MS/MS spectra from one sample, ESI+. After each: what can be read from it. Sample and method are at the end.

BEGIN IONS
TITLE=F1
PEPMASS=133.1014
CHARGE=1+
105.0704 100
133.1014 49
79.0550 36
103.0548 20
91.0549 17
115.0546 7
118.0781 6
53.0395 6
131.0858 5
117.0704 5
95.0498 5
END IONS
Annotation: Composition C10H13+; not identified further. (p = 1.00). CE 27.5.
Peak assignments: 53.0395 C4H5+; 79.0550 C6H7+; 91.0549 C7H7+; 103.0548 C8H7+; 105.0704 C8H9+; 117.0704 C9H9+; 133.1014 C10H13+ (precursor)

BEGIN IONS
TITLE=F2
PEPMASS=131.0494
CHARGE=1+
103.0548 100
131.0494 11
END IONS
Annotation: Composition C9H7O+; not identified further. (p = 1.00). CE 27.5.
Peak assignments: 103.0548 C8H7+; 131.0494 C9H7O+ (precursor)

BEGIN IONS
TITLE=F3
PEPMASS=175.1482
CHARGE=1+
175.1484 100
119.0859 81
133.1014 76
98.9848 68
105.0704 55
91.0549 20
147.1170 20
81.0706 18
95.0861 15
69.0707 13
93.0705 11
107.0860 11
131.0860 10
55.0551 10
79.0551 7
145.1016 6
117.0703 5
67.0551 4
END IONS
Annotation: Composition C13H19+; not identified further. (p = 0.98). CE 27.5.
Ranked candidates for C13H20O [M+H-H2O]+: 10% Ionone, CC(=O)C=CC1C(C)=CCCC1(C)C; 6% 2,4,7-Tridecatrienal, CCCCCC=CCC=CC=CC=O; 4% CCC=CC=CC=CC=CC(O)CC (in silico); 4% 6-prop-1-en-2-yl-2,3,4,4a,5,6,7,8-octahydronaphthalen-2-ol, C=C(C)C1CCC2=CC(O)CCC2C1; 3% C=CC=CCC(O)C=CC=CCCC (in silico); 73% none of these
Peak assignments: 55.0551 C4H7+; 67.0551 C5H7+; 69.0707 C5H9+; 79.0551 C6H7+; 81.0706 C6H9+; 91.0549 C7H7+; 93.0705 C7H9+; 95.0861 C7H11+; 105.0704 C8H9+; 107.0860 C8H11+; 117.0703 C9H9+; 119.0859 C9H11+; 131.0860 C10H11+; 133.1014 C10H13+; 145.1016 C11H13+; 147.1170 C11H15+; 175.1484 C13H19+ (precursor)

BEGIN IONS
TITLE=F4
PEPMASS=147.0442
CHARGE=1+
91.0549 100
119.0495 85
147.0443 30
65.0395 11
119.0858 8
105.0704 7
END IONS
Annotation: Composition C9H7O2+; not identified further. (p = 1.00). CE 27.5.
Peak assignments: 65.0395 C5H5+; 91.0549 C7H7+; 119.0495 C8H7O+; 147.0443 C9H7O2+ (precursor)

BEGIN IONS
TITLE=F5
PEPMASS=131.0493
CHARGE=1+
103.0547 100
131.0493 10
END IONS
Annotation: Composition C9H7O+; not identified further. (p = 1.00). CE 27.5.
Peak assignments: 103.0547 C8H7+; 131.0493 C9H7O+ (precursor)

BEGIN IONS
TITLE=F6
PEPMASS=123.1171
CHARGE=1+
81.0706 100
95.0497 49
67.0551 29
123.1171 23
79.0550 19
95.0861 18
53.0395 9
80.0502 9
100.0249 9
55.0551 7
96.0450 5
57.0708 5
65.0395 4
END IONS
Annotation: Composition C9H15+; not identified further. (p = 0.98). CE 27.5.
Peak assignments: 53.0395 C4H5+; 55.0551 C4H7+; 57.0708 C4H9+; 65.0395 C5H5+; 67.0551 C5H7+; 79.0550 C6H7+; 81.0706 C6H9+; 95.0861 C7H11+; 123.1171 C9H15+ (precursor)

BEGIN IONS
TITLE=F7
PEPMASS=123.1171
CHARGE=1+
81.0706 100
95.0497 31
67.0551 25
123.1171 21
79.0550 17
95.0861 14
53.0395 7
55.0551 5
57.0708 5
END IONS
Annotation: Composition C9H15+; not identified further. (p = 0.98). CE 27.5.
Peak assignments: 53.0395 C4H5+; 55.0551 C4H7+; 57.0708 C4H9+; 67.0551 C5H7+; 79.0550 C6H7+; 81.0706 C6H9+; 95.0861 C7H11+; 123.1171 C9H15+ (precursor)

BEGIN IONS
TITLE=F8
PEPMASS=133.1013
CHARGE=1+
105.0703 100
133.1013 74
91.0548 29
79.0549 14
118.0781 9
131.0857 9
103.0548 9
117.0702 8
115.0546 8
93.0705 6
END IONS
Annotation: Composition C10H13+; not identified further. (p = 1.00). CE 27.5.
Peak assignments: 79.0549 C6H7+; 91.0548 C7H7+; 93.0705 C7H9+; 103.0548 C8H7+; 105.0703 C8H9+; 117.0702 C9H9+; 133.1013 C10H13+ (precursor)

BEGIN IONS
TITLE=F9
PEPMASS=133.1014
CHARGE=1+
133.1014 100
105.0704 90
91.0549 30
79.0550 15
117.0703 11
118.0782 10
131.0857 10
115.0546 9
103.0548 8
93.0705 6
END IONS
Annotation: Composition C10H13+; not identified further. (p = 1.00). CE 27.5.
Peak assignments: 79.0550 C6H7+; 91.0549 C7H7+; 93.0705 C7H9+; 103.0548 C8H7+; 105.0704 C8H9+; 117.0703 C9H9+; 118.0782 C9H10+•; 133.1014 C10H13+ (precursor)

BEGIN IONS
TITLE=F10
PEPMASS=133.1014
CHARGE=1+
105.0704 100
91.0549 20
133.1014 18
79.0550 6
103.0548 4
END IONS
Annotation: Composition C10H13+; not identified further. (p = 1.00). CE 27.5.
Peak assignments: 79.0550 C6H7+; 91.0549 C7H7+; 103.0548 C8H7+; 105.0704 C8H9+; 133.1014 C10H13+ (precursor)

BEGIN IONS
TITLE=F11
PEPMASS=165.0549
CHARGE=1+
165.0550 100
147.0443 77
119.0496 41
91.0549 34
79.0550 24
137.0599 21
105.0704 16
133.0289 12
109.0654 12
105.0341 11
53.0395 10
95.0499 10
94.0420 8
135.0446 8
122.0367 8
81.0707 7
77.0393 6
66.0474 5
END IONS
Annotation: Composition C9H9O3+; not identified further. (p = 1.00). CE 27.5.
Peak assignments: 53.0395 C4H5+; 77.0393 C6H5+; 79.0550 C6H7+; 81.0707 C6H9+; 91.0549 C7H7+; 94.0420 C6H6O+•; 95.0499 C6H7O+; 105.0341 C7H5O+; 109.0654 C7H9O+; 119.0496 C8H7O+; 122.0367 C7H6O2+•; 133.0289 C8H5O2+; 135.0446 C8H7O2+; 137.0599 C8H9O2+; 147.0443 C9H7O2+; 165.0550 C9H9O3+ (precursor)

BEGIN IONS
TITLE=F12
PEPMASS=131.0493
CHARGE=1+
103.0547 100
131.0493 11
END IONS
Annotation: Composition C9H7O+; not identified further. (p = 1.00). CE 27.5.
Peak assignments: 103.0547 C8H7+; 131.0493 C9H7O+ (precursor)

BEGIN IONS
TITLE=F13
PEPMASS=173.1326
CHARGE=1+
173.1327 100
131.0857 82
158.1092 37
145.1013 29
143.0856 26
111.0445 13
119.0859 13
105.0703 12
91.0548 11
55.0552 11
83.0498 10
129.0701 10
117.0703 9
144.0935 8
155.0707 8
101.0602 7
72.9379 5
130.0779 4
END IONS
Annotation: Composition C13H17+; not identified further. (p = 1.00). CE 27.5.
Peak assignments: 55.0552 C4H7+; 91.0548 C7H7+; 105.0703 C8H9+; 117.0703 C9H9+; 119.0859 C9H11+; 129.0701 C10H9+; 131.0857 C10H11+; 143.0856 C11H11+; 145.1013 C11H13+; 158.1092 C12H14+•; 173.1327 C13H17+ (precursor)

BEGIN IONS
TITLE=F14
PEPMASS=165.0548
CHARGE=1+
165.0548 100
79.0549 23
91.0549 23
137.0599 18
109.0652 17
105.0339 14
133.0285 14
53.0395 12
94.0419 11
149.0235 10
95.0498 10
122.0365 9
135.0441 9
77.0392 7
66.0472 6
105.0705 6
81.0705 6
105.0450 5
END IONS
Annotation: Composition C9H9O3+; not identified further. (p = 1.00). CE 27.5.
Peak assignments: 53.0395 C4H5+; 77.0392 C6H5+; 79.0549 C6H7+; 81.0705 C6H9+; 91.0549 C7H7+; 94.0419 C6H6O+•; 95.0498 C6H7O+; 105.0339 C7H5O+; 109.0652 C7H9O+; 122.0365 C7H6O2+•; 133.0285 C8H5O2+; 135.0441 C8H7O2+; 137.0599 C8H9O2+; 149.0235 C8H5O3+; 165.0548 C9H9O3+ (precursor)

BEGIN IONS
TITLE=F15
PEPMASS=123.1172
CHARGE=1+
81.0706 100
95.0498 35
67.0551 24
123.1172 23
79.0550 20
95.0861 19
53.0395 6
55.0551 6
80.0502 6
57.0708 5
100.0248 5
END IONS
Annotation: Composition C9H15+; not identified further. (p = 0.98). CE 27.5.
Peak assignments: 53.0395 C4H5+; 55.0551 C4H7+; 57.0708 C4H9+; 67.0551 C5H7+; 79.0550 C6H7+; 81.0706 C6H9+; 95.0861 C7H11+; 123.1172 C9H15+ (precursor)

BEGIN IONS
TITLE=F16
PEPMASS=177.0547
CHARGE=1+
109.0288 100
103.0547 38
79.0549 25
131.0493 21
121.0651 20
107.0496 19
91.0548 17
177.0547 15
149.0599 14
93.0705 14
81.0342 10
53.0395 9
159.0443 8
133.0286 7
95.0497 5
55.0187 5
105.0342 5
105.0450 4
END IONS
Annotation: Likely formula C10H8O3 ([M+H]+, ion C10H9O3+). (p = 0.80). CE 27.5.
Ranked candidates for C10H8O3 [M+H]+: 5% 5-(furan-2-ylmethyl)furan-2-carbaldehyde, O=Cc1ccc(Cc2ccco2)o1; 5% 3-(furan-2-ylmethyl)furan-2-carbaldehyde, O=Cc1occc1Cc1ccco1; 90% none of these
Peak assignments: 53.0395 C4H5+; 55.0187 C3H3O+; 79.0549 C6H7+; 81.0342 C5H5O+; 91.0548 C7H7+; 93.0705 C7H9+; 95.0497 C6H7O+; 103.0547 C8H7+; 105.0342 C7H5O+; 107.0496 C7H7O+; 109.0288 C6H5O2+; 121.0651 C8H9O+; 131.0493 C9H7O+; 133.0286 C8H5O2+; 149.0599 C9H9O2+; 159.0443 C10H7O2+; 177.0547 C10H9O3+ (precursor)

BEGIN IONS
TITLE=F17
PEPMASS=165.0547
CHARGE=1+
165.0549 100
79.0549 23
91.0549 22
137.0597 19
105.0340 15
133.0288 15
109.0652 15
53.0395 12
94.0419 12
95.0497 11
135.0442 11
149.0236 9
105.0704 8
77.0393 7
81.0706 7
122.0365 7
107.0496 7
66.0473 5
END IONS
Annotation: Composition C9H9O3+; not identified further. (p = 1.00). CE 27.5.
Peak assignments: 53.0395 C4H5+; 77.0393 C6H5+; 79.0549 C6H7+; 81.0706 C6H9+; 91.0549 C7H7+; 94.0419 C6H6O+•; 95.0497 C6H7O+; 105.0340 C7H5O+; 107.0496 C7H7O+; 109.0652 C7H9O+; 122.0365 C7H6O2+•; 133.0288 C8H5O2+; 135.0442 C8H7O2+; 137.0597 C8H9O2+; 149.0236 C8H5O3+; 165.0549 C9H9O3+ (precursor)

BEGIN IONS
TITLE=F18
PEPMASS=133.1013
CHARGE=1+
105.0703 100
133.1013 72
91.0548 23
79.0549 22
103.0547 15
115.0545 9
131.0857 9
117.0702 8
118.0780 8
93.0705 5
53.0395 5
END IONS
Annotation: Composition C10H13+; not identified further. (p = 1.00). CE 27.5.
Peak assignments: 53.0395 C4H5+; 79.0549 C6H7+; 91.0548 C7H7+; 93.0705 C7H9+; 103.0547 C8H7+; 105.0703 C8H9+; 117.0702 C9H9+; 133.1013 C10H13+ (precursor)

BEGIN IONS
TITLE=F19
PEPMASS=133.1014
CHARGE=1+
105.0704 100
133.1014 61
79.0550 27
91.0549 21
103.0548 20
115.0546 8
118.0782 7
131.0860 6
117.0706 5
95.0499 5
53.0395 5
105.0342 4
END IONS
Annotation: Composition C10H13+; not identified further. (p = 1.00). CE 27.5.
Peak assignments: 53.0395 C4H5+; 79.0550 C6H7+; 91.0549 C7H7+; 103.0548 C8H7+; 105.0704 C8H9+; 117.0706 C9H9+; 133.1014 C10H13+ (precursor)

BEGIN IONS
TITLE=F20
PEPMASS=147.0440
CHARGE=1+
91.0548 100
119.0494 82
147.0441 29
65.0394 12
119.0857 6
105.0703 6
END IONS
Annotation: Composition C9H7O2+; not identified further. (p = 1.00). CE 27.5.
Peak assignments: 65.0394 C5H5+; 91.0548 C7H7+; 119.0494 C8H7O+; 147.0441 C9H7O2+ (precursor)

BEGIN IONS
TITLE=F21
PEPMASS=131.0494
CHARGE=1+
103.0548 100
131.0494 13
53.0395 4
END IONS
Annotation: Composition C9H7O+; not identified further. (p = 1.00). CE 27.5.
Peak assignments: 103.0548 C8H7+; 131.0494 C9H7O+ (precursor)

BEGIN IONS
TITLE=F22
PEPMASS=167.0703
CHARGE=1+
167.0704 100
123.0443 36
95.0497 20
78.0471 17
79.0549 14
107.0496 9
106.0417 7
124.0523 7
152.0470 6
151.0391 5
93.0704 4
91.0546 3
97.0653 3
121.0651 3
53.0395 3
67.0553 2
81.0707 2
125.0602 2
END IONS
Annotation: Composition C9H11O3+; not identified further. (p = 1.00). CE 27.5.
Ranked candidates for C9H12O4 [M+H-H2O]+: 29% COc1cc(CO)cc(OC)c1O; 71% none of these
Peak assignments: 53.0395 C4H5+; 67.0553 C5H7+; 78.0471 C6H6+•; 79.0549 C6H7+; 81.0707 C6H9+; 91.0546 C7H7+; 93.0704 C7H9+; 95.0497 C6H7O+; 97.0653 C6H9O+; 106.0417 C7H6O+•; 107.0496 C7H7O+; 121.0651 C8H9O+; 123.0443 C7H7O2+; 124.0523 C7H8O2+•; 125.0602 C7H9O2+; 151.0391 C8H7O3+; 152.0470 C8H8O3+•; 167.0704 C9H11O3+ (precursor)

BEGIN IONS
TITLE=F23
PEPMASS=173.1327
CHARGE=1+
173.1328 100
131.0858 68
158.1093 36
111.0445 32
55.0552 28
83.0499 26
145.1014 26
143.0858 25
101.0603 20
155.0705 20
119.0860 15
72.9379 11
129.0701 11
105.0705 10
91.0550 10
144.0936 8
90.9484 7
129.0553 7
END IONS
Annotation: Composition C13H17+; not identified further. (p = 1.00). CE 27.5.
Ranked candidates: 19% 1,1,6-Trimethyl-1,2-dihydronaphthalene, Cc1ccc2c(c1)C=CCC2(C)C as [M+H]+; 9% 4,6,7-trimethyl-1,2,3,4-tetrahydronaphthalen-1-ol, Cc1cc2c(cc1C)C(O)CCC2C as [M+H-H2O]+; 5% 2,2,4,7-tetramethyl-1,3-dihydroinden-1-ol, Cc1ccc(C)c2c1CC(C)(C)C2O as [M+H-H2O]+; 67% none of these
Peak assignments: 55.0552 C4H7+; 91.0550 C7H7+; 105.0705 C8H9+; 119.0860 C9H11+; 129.0701 C10H9+; 131.0858 C10H11+; 143.0858 C11H11+; 144.0936 C11H12+•; 145.1014 C11H13+; 158.1093 C12H14+•; 173.1328 C13H17+ (precursor)

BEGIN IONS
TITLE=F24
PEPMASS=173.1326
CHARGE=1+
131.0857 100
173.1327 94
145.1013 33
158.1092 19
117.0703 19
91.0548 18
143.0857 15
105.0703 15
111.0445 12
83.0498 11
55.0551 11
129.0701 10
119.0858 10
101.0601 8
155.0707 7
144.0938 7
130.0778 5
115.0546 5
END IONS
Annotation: Composition C13H17+; not identified further. (p = 1.00). CE 27.5.
Peak assignments: 55.0551 C4H7+; 91.0548 C7H7+; 105.0703 C8H9+; 115.0546 C9H7+; 117.0703 C9H9+; 119.0858 C9H11+; 129.0701 C10H9+; 131.0857 C10H11+; 143.0857 C11H11+; 145.1013 C11H13+; 158.1092 C12H14+•; 173.1327 C13H17+ (precursor)

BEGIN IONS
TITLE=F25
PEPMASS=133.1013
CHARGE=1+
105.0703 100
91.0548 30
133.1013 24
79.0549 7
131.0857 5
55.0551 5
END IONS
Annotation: Composition C10H13+; not identified further. (p = 1.00). CE 27.5.
Peak assignments: 55.0551 C4H7+; 79.0549 C6H7+; 91.0548 C7H7+; 105.0703 C8H9+; 133.1013 C10H13+ (precursor)

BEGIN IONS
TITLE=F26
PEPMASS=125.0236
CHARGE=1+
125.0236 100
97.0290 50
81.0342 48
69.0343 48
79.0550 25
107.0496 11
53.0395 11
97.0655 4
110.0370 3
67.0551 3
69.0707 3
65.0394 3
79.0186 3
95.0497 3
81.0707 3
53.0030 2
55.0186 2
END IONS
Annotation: Composition C6H5O3+; not identified further. (p = 1.00). CE 27.5.
Ranked candidates: 13% 2-oxopyran-4-carbaldehyde, O=Cc1ccoc(=O)c1 as [M+H]+; 12% oxepine-2,7-dione, O=c1ccccc(=O)o1 as [M+H]+; 10% 1H-furo[3,4-c]furan-3-one, O=C1OCc2cocc21 as [M+H]+; 4% 5-hydroxymethyl-2-furancarboxylic acid, O=C(O)c1ccc(CO)o1 as [M+H-H2O]+; 61% none of these
Peak assignments: 53.0030 C3HO+; 53.0395 C4H5+; 55.0186 C3H3O+; 69.0343 C4H5O+; 79.0186 C5H3O+; 81.0342 C5H5O+; 97.0290 C5H5O2+; 125.0236 C6H5O3+ (precursor)

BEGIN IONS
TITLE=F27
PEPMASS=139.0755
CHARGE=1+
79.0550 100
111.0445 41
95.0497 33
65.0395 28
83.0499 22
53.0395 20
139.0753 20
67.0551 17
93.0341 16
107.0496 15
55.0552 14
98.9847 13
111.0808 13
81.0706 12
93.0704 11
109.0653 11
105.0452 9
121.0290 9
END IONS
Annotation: Likely formula C8H10O2 ([M+H]+, ion C8H11O2+). (p = 0.82). CE 27.5.
Peak assignments: 53.0395 C4H5+; 55.0552 C4H7+; 65.0395 C5H5+; 67.0551 C5H7+; 79.0550 C6H7+; 81.0706 C6H9+; 83.0499 C5H7O+; 93.0341 C6H5O+; 93.0704 C7H9+; 95.0497 C6H7O+; 107.0496 C7H7O+; 109.0653 C7H9O+; 111.0445 C6H7O2+; 111.0808 C7H11O+; 139.0753 C8H11O2+ (precursor)

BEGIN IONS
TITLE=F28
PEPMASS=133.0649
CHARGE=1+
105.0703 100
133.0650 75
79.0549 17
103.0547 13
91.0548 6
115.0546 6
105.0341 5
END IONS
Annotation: Composition C9H9O+; not identified further. (p = 1.00). CE 27.5.
Peak assignments: 79.0549 C6H7+; 91.0548 C7H7+; 103.0547 C8H7+; 105.0341 C7H5O+; 105.0703 C8H9+; 115.0546 C9H7+; 133.0650 C9H9O+ (precursor)

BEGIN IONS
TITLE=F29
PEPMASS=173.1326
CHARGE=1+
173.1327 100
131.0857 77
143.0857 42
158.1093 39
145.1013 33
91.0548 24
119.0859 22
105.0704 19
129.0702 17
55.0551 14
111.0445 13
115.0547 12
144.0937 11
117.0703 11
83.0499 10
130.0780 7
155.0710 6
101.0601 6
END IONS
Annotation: Composition C13H17+; not identified further. (p = 1.00). CE 27.5.
Peak assignments: 55.0551 C4H7+; 91.0548 C7H7+; 105.0704 C8H9+; 115.0547 C9H7+; 117.0703 C9H9+; 119.0859 C9H11+; 129.0702 C10H9+; 131.0857 C10H11+; 143.0857 C11H11+; 144.0937 C11H12+•; 145.1013 C11H13+; 158.1093 C12H14+•; 173.1327 C13H17+ (precursor)

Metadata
Species named by the depositors: Nyssa sinensis
Acquired on: Q Exactive
Project: Reference metabolome of Nyssa sinensis, several tissues, redundant spectra removed
